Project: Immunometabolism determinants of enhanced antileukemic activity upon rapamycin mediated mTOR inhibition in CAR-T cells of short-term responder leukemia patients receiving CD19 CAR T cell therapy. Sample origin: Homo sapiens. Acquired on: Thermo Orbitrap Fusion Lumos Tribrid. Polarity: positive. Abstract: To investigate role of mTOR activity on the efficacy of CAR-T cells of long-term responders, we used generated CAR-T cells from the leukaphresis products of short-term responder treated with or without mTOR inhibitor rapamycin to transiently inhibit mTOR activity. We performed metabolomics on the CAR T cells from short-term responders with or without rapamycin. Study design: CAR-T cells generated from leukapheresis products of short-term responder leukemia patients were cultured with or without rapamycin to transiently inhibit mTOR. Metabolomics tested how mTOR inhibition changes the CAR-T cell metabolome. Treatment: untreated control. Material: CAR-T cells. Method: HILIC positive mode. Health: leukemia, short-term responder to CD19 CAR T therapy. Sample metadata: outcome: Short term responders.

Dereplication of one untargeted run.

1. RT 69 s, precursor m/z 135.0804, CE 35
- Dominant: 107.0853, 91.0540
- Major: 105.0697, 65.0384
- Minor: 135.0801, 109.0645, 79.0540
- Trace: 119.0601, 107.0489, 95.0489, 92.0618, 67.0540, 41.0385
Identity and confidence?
The ion is C9H11O+.
Assigned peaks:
  m/z 135.0801 precursor
  m/z 109.0645 C7H9O+ (loss of C2H2)
  m/z 107.0853 C8H11+ (loss of CO)
  m/z 105.0697 C8H9+ (loss of CH2O)
  m/z 91.0540 C7H7+ (loss of C2H4O)
  m/z 79.0540 C6H7+ (loss of C3H4O)
  m/z 65.0384 C5H5+ (loss of C4H6O)

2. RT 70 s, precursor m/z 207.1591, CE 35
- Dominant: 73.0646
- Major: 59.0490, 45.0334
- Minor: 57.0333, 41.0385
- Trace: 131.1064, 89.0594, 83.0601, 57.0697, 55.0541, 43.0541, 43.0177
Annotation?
Ion C10H23O4+, likely [M+H]+ of C10H22O4; structure open. Class: Organooxygen compounds.
Possible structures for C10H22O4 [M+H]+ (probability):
  44% COCC(C)OCC(C)OCC(C)O
  4% 2-[2-(2-methoxypropoxy)propoxy]propan-1-ol, COC(C)COC(C)COC(C)CO
  52% not listed
Assigned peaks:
  m/z 73.0646 C4H9O+
  m/z 59.0490 C3H7O+
  m/z 57.0333 C3H5O+
  m/z 45.0334 C2H5O+
  m/z 41.0385 C3H5+

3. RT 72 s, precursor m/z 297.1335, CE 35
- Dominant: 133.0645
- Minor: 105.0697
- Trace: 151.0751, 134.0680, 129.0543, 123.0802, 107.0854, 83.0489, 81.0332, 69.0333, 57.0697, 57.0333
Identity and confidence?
Ion C15H21O6+, likely [M+H]+ of C15H20O6; structure open.
Assigned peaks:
  m/z 133.0645 C9H9O+
  m/z 105.0697 C8H9+

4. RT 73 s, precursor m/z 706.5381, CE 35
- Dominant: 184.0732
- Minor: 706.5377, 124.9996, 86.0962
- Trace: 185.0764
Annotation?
Ion C38H77NO8P+, likely [M+H]+ of C38H76NO8P; structure open.
Assigned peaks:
  m/z 706.5377 precursor
  m/z 184.0732 C5H15NO4P+
  m/z 124.9996 C2H6O4P+
  m/z 86.0962 C5H12N+

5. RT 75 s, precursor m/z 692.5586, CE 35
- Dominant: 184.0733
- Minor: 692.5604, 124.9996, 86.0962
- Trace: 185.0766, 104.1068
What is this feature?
[M+H]+ of PC O-30:0, C38H78NO7P (rule-based lipid annotation).
Assigned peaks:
  m/z 692.5604 precursor
  m/z 184.0733 C5H15NO4P+
  m/z 124.9996 C2H6O4P+
  m/z 86.0962 C5H12N+

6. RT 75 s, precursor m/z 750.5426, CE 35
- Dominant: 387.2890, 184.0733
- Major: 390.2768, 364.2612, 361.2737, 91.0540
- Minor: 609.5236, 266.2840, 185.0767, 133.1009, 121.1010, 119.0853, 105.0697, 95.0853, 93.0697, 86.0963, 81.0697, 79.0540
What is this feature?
The ion is C43H77NO7P+.
Assigned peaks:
  m/z 609.5236 C41H69O3+
  m/z 390.2768 C20H41NO4P+
  m/z 387.2890 C25H39O3+
  m/z 364.2612 C18H39NO4P+
  m/z 361.2737 C23H37O3+
  m/z 266.2840 C18H36N+
  m/z 184.0733 C5H15NO4P+
  m/z 133.1009 C10H13+
  m/z 121.1010 C9H13+
  m/z 119.0853 C9H11+
  m/z 105.0697 C8H9+
  m/z 95.0853 C7H11+
  m/z 93.0697 C7H9+
  m/z 91.0540 C7H7+
  m/z 86.0963 C5H12N+
  m/z 81.0697 C6H9+
  m/z 79.0540 C6H7+

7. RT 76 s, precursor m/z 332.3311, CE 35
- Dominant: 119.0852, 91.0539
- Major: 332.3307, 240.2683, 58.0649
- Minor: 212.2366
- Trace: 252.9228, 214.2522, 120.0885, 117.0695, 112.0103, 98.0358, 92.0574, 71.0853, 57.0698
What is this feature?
Best ion formula, uncertain: C23H42N+.
Assigned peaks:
  m/z 332.3307 precursor
  m/z 240.2683 C16H34N+ (loss of C7H8)
  m/z 212.2366 C14H30N+
  m/z 119.0852 C9H11+
  m/z 91.0539 C7H7+
  m/z 58.0649 C3H8N+

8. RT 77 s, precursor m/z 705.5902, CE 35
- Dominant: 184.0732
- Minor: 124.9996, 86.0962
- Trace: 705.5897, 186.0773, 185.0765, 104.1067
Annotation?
Lipid: SM 34:0;O2 (C39H81N2O6P, [M+H]+).
Assigned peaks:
  m/z 705.5897 precursor
  m/z 184.0732 C5H15NO4P+
  m/z 124.9996 C2H6O4P+
  m/z 86.0962 C5H12N+

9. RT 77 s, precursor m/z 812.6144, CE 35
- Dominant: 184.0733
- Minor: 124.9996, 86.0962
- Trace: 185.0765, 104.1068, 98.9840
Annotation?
Lipid: PC 38:3 (C46H86NO8P, [M+H]+).
Assigned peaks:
  m/z 184.0733 C5H15NO4P+
  m/z 124.9996 C2H6O4P+
  m/z 86.0962 C5H12N+

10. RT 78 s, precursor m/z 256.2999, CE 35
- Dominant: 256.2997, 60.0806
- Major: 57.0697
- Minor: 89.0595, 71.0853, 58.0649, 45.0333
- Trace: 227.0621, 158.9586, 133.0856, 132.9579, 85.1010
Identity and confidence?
[M]+ of C17H38N: Trimethyltetradecylammonium, CCCCCCCCCCCCCC[N+](C)(C)C, or an isomer much like it.
Possible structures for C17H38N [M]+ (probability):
  92% Trimethyltetradecylammonium, CCCCCCCCCCCCCC[N+](C)(C)C
  8% not listed
Assigned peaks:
  m/z 256.2997 precursor
  m/z 71.0853 C5H11+
  m/z 60.0806 C3H10N+
  m/z 58.0649 C3H8N+
  m/z 57.0697 C4H9+

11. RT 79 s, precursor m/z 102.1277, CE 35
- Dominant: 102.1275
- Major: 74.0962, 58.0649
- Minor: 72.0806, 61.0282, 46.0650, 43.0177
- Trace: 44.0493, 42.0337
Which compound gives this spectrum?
The ion is C6H16N+.
Assigned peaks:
  m/z 102.1275 precursor
  m/z 74.0962 C4H12N+ (loss of C2H4)
  m/z 72.0806 C4H10N+ (loss of C2H6)
  m/z 58.0649 C3H8N+ (loss of C3H8)
  m/z 46.0650 C2H8N+ (loss of C4H8)
  m/z 44.0493 C2H6N+ (loss of C4H10)

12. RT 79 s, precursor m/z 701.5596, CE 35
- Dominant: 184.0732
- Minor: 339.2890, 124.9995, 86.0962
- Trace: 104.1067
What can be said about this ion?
Level 3: SM 34:2;O2 | C39H77N2O6P | [M+H]+. Only the total of carbons and double bonds is known.
Assigned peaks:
  m/z 339.2890 C21H39O3+
  m/z 184.0732 C5H15NO4P+
  m/z 124.9995 C2H6O4P+
  m/z 86.0962 C5H12N+

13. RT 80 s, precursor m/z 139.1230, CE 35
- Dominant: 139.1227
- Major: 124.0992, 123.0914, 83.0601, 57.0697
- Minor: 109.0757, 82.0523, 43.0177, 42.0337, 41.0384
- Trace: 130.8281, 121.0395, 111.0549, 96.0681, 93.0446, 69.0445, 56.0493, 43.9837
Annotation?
The ion is C8H15N2+.
Possible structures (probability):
  5% 5-tert-butyl-2-methyl-1H-imidazole, Cc1ncc(C(C)(C)C)[nH]1 as [M+H]+
  4% C4mim, CCCCn1cc[n+](C)c1 as [M]+
  3% 2-tert-butyl-1,4-dihydropyrazine, CC(C)(C)C1=CNC=CN1 as [M+H]+
  88% not listed
Assigned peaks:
  m/z 139.1227 precursor
  m/z 123.0914 C7H11N2+ (loss of CH4)
  m/z 109.0757 C6H9N2+ (loss of C2H6)
  m/z 83.0601 C4H7N2+ (loss of C4H8)
  m/z 57.0697 C4H9+ (loss of C4H6N2)
  m/z 42.0337 C2H4N+ (loss of C6H11N)
  m/z 41.0384 C3H5+ (loss of C5H10N2)

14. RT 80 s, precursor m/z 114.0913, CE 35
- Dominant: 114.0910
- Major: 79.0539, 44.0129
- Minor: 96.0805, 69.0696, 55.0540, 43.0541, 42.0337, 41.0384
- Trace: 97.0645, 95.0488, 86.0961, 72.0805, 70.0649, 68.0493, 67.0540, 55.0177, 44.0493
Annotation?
The ion is C6H12NO+.
Assigned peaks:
  m/z 114.0910 precursor
  m/z 97.0645 C6H9O+ (loss of NH3)
  m/z 96.0805 C6H10N+ (loss of H2O)
  m/z 86.0961 C5H12N+ (loss of CO)
  m/z 79.0539 C6H7+ (loss of H2O + NH3)
  m/z 72.0805 C4H10N+ (loss of C2H2O)
  m/z 70.0649 C4H8N+ (loss of C2H4O)
  m/z 69.0696 C5H9+ (loss of CH3NO)
  m/z 68.0493 C4H6N+ (loss of C2H6O)
  m/z 67.0540 C5H7+ (loss of CH5NO)
  m/z 55.0540 C4H7+ (loss of C2H5NO)
  m/z 55.0177 C3H3O+ (loss of C3H9N)
  m/z 44.0493 C2H6N+ (loss of C4H6O)
  m/z 44.0129 CH2NO+ (loss of C5H10)
  m/z 43.0541 C3H7+ (loss of C3H5NO)
  m/z 42.0337 C2H4N+ (loss of C4H8O)
  m/z 41.0384 C3H5+ (loss of C3H7NO)

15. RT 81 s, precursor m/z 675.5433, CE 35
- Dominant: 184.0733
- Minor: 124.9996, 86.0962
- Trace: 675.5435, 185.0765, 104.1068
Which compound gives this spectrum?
Lipid: SM 32:1;O2 (C37H75N2O6P, [M+H]+).
Assigned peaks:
  m/z 675.5435 precursor
  m/z 184.0733 C5H15NO4P+
  m/z 124.9996 C2H6O4P+
  m/z 86.0962 C5H12N+

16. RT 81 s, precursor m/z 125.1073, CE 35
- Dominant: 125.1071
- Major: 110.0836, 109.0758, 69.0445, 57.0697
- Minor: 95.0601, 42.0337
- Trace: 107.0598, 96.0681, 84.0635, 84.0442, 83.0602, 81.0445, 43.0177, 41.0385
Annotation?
The ion is C7H13N2+. Class: Azoles.
Assigned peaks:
  m/z 125.1071 precursor
  m/z 109.0758 C6H9N2+ (loss of CH4)
  m/z 95.0601 C5H7N2+ (loss of C2H6)
  m/z 69.0445 C3H5N2+ (loss of C4H8)
  m/z 57.0697 C4H9+ (loss of C3H4N2)
  m/z 42.0337 C2H4N+ (loss of C5H9N)
  m/z 41.0385 C3H5+ (loss of C4H8N2)

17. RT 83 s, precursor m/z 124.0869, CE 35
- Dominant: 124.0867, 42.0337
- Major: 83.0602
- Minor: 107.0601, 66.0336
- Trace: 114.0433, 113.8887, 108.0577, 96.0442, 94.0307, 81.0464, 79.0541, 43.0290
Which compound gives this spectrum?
The ion is C6H10N3+.
Assigned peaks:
  m/z 124.0867 precursor
  m/z 107.0601 C6H7N2+ (loss of NH3)
  m/z 83.0602 C4H7N2+ (loss of C2H3N)
  m/z 66.0336 C4H4N+ (loss of C2H6N2)
  m/z 42.0337 C2H4N+ (loss of C4H6N2)

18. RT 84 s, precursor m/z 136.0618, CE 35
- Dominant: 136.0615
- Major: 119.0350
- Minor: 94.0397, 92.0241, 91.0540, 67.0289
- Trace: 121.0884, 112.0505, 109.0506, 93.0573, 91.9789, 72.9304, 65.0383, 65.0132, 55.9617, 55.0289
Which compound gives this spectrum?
The ion is C5H6N5+. Class: Imidazopyrimidines.
Assigned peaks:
  m/z 136.0615 precursor
  m/z 119.0350 C5H3N4+ (loss of NH3)
  m/z 109.0506 C4H5N4+ (loss of HCN)
  m/z 94.0397 C4H4N3+ (loss of CH2N2)
  m/z 92.0241 C4H2N3+ (loss of CH4N2)
  m/z 67.0289 C3H3N2+ (loss of C2H3N3)
  m/z 55.0289 C2H3N2+ (loss of C3H3N3)

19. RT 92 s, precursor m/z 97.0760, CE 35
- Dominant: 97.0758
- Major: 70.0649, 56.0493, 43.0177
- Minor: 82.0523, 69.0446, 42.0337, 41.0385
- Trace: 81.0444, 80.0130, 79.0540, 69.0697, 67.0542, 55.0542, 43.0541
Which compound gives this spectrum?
The ion is C5H9N2+.
Assigned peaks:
  m/z 97.0758 precursor
  m/z 81.0444 C4H5N2+ (loss of CH4)
  m/z 70.0649 C4H8N+ (loss of HCN)
  m/z 69.0446 C3H5N2+ (loss of C2H4)
  m/z 56.0493 C3H6N+ (loss of C2H3N)
  m/z 55.0542 C4H7+ (loss of CH2N2)
  m/z 43.0541 C3H7+ (loss of C2H2N2)
  m/z 42.0337 C2H4N+ (loss of C3H5N)
  m/z 41.0385 C3H5+ (loss of C2H4N2)

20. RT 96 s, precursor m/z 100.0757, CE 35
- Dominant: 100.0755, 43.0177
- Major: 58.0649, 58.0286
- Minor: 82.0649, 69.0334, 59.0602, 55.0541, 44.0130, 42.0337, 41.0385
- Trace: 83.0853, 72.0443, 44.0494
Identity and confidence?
The ion is C5H10NO+.
Assigned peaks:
  m/z 100.0755 precursor
  m/z 82.0649 C5H8N+ (loss of H2O)
  m/z 72.0443 C3H6NO+ (loss of C2H4)
  m/z 69.0334 C4H5O+ (loss of CH5N)
  m/z 58.0649 C3H8N+ (loss of C2H2O)
  m/z 58.0286 C2H4NO+ (loss of C3H6)
  m/z 55.0541 C4H7+ (loss of CH3NO)
  m/z 44.0130 CH2NO+ (loss of C4H8)
  m/z 43.0177 C2H3O+ (loss of C3H7N)
  m/z 42.0337 C2H4N+ (loss of C3H6O)
  m/z 41.0385 C3H5+ (loss of C2H5NO)

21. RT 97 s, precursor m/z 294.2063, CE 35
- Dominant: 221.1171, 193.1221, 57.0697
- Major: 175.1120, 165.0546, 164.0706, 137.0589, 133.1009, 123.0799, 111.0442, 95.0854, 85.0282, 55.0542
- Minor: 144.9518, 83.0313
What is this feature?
Ion C17H28NO3+, likely [M+H]+ of C17H27NO3; structure open.
Assigned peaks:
  m/z 221.1171 C13H17O3+ (loss of C4H11N)
  m/z 193.1221 C12H17O2+
  m/z 175.1120 C12H15O+
  m/z 165.0546 C9H9O3+
  m/z 164.0706 C9H10NO2+
  m/z 137.0589 C8H9O2+
  m/z 133.1009 C10H13+
  m/z 123.0799 C8H11O+
  m/z 111.0442 C6H7O2+
  m/z 95.0854 C7H11+
  m/z 85.0282 C4H5O2+
  m/z 57.0697 C4H9+
  m/z 55.0542 C4H7+

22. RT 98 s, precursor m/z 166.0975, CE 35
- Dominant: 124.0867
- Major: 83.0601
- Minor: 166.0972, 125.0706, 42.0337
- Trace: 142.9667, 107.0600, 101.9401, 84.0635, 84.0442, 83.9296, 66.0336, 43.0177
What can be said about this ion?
Ion C8H12N3O+, likely [M+H]+ of C8H11N3O; structure open.
Assigned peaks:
  m/z 166.0972 precursor
  m/z 125.0706 C6H9N2O+ (loss of C2H3N)
  m/z 124.0867 C6H10N3+ (loss of C2H2O)
  m/z 83.0601 C4H7N2+ (loss of C4H5NO)
  m/z 42.0337 C2H4N+

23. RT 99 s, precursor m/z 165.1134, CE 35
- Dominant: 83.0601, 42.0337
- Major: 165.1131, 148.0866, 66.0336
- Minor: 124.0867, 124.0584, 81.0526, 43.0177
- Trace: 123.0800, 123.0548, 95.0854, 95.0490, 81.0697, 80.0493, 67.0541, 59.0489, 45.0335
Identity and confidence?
The ion is C8H13N4+.
Assigned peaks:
  m/z 165.1131 precursor
  m/z 148.0866 C8H10N3+ (loss of NH3)
  m/z 124.0867 C6H10N3+ (loss of C2H3N)
  m/z 83.0601 C4H7N2+ (loss of C4H6N2)
  m/z 66.0336 C4H4N+ (loss of C4H9N3)
  m/z 42.0337 C2H4N+

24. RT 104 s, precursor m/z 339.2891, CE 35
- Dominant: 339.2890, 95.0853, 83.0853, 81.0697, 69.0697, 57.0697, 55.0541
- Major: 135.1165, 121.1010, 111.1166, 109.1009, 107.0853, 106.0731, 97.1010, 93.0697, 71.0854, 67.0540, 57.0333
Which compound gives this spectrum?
Ion C21H39O3+, likely [M+H-H2O]+ of C21H40O4; structure open. Class: Glycerolipids.
Assigned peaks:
  m/z 339.2890 precursor
  m/z 135.1165 C10H15+
  m/z 121.1010 C9H13+
  m/z 111.1166 C8H15+
  m/z 109.1009 C8H13+
  m/z 107.0853 C8H11+
  m/z 97.1010 C7H13+
  m/z 95.0853 C7H11+
  m/z 93.0697 C7H9+
  m/z 83.0853 C6H11+
  m/z 81.0697 C6H9+
  m/z 71.0854 C5H11+
  m/z 69.0697 C5H9+
  m/z 67.0540 C5H7+
  m/z 57.0697 C4H9+
  m/z 57.0333 C3H5O+
  m/z 55.0541 C4H7+

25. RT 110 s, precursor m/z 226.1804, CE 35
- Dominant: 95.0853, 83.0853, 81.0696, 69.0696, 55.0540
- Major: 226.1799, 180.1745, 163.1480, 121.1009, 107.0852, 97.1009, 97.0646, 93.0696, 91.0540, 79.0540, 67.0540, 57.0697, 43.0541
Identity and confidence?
The ion is C13H24NO2+.
Assigned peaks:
  m/z 226.1799 precursor
  m/z 180.1745 C12H22N+ (loss of CH2O2)
  m/z 163.1480 C12H19+ (loss of CH5NO2)
  m/z 121.1009 C9H13+
  m/z 107.0852 C8H11+
  m/z 97.1009 C7H13+
  m/z 97.0646 C6H9O+
  m/z 95.0853 C7H11+
  m/z 93.0696 C7H9+
  m/z 91.0540 C7H7+
  m/z 83.0853 C6H11+
  m/z 81.0696 C6H9+
  m/z 79.0540 C6H7+
  m/z 69.0696 C5H9+
  m/z 67.0540 C5H7+
  m/z 57.0697 C4H9+
  m/z 55.0540 C4H7+
  m/z 43.0541 C3H7+

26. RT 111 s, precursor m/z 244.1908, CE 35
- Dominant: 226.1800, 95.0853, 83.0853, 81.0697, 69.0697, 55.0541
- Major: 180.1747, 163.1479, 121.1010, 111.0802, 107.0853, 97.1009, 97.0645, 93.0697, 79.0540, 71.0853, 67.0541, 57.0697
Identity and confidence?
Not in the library, but it fragments like Brassylic acid (O=C(O)CCCCCCCCCCCC(=O)O) offset by -0.9840 = +HN -O. Formula C13H25NO3, [M+H]+. Probably O replaced by NH (such as acid to amide); the site is not known. Treat the relationship as a lead only.
Assigned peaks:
  m/z 226.1800 C13H24NO2+ (loss of H2O)
  m/z 180.1747 C12H22N+ (loss of CH2O2 + H2O)
  m/z 163.1479 C12H19+ (loss of CH7NO3)
  m/z 121.1010 C9H13+
  m/z 111.0802 C7H11O+
  m/z 107.0853 C8H11+
  m/z 97.1009 C7H13+
  m/z 97.0645 C6H9O+
  m/z 95.0853 C7H11+
  m/z 93.0697 C7H9+
  m/z 83.0853 C6H11+
  m/z 81.0697 C6H9+
  m/z 79.0540 C6H7+
  m/z 71.0853 C5H11+
  m/z 69.0697 C5H9+
  m/z 67.0541 C5H7+
  m/z 57.0697 C4H9+
  m/z 55.0541 C4H7+

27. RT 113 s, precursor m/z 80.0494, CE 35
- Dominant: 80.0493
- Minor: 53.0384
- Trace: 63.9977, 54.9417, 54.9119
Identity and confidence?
The ion is C5H6N+.
Assigned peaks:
  m/z 80.0493 precursor
  m/z 53.0384 C4H5+ (loss of HCN)

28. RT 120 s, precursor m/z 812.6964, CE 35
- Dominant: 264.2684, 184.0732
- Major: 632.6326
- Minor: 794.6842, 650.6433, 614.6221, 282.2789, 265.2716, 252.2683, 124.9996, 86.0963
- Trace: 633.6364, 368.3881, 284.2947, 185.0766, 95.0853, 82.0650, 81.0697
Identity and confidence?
hexosylceramide; HexCer 18:1;O2/24:0; C48H93NO8; [M+H]+.
Assigned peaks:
  m/z 794.6842 C48H92NO7+ (loss of H2O)
  m/z 650.6433 C42H84NO3+
  m/z 632.6326 C42H82NO2+
  m/z 614.6221 C42H80NO+
  m/z 282.2789 C18H36NO+
  m/z 264.2684 C18H34N+
  m/z 252.2683 C17H34N+

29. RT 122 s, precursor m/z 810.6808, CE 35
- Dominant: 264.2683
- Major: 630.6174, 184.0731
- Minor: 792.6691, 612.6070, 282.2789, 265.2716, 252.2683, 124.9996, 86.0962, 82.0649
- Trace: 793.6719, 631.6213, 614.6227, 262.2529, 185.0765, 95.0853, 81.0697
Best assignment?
Head-group and chain ions give hexosylceramide: HexCer 18:1;O2/24:1, C48H91NO8, [M+H]+.
Assigned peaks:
  m/z 792.6691 C48H90NO7+ (loss of H2O)
  m/z 630.6174 C42H80NO2+
  m/z 612.6070 C42H78NO+
  m/z 282.2789 C18H36NO+
  m/z 264.2683 C18H34N+
  m/z 252.2683 C17H34N+
  m/z 82.0649 C5H8N+
